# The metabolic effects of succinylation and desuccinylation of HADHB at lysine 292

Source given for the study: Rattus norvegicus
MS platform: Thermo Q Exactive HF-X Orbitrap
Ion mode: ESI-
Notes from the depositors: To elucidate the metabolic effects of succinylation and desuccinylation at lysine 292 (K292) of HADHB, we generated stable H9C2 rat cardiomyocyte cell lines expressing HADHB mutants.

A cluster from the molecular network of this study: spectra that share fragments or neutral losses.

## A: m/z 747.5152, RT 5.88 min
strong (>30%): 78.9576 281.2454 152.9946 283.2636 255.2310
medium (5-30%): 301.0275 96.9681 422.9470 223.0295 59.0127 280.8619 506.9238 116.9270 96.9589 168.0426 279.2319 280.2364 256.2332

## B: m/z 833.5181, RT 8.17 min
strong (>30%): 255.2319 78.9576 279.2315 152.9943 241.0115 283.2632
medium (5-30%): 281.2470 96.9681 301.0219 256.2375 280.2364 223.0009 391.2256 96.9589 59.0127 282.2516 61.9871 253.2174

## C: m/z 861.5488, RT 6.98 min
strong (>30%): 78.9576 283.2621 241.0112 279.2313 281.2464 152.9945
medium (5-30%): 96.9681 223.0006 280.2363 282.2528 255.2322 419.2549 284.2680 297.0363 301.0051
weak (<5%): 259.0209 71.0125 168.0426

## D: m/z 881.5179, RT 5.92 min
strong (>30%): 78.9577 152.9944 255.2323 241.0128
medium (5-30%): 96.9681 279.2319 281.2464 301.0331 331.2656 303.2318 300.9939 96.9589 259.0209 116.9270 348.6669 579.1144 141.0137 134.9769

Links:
C = B +C2H4 (28.0307)
D = B +C4 (47.9998)
B = A +C3H2O3 (86.0029)

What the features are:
B: phosphatidylinositol; PI 16:0_18:2; C43H79O13P; [M-H]-.
C: phosphatidylinositol; PI 36:2; C45H83O13P; [M-H]-. Sum composition; the individual chains are not resolved.
D: Fragment formulas: 279.2319 C18H31O2-, 255.2323 C16H31O2-, 96.9681 H2O4P-, 78.9577 O3P-. Likely formula C47H79O13P ([M-H]-, ion C47H78O13P-). Likely class: Glycerophospholipids.
A: Level 3: PG 16:0_18:1 | C40H77O10P | [M-H]-.
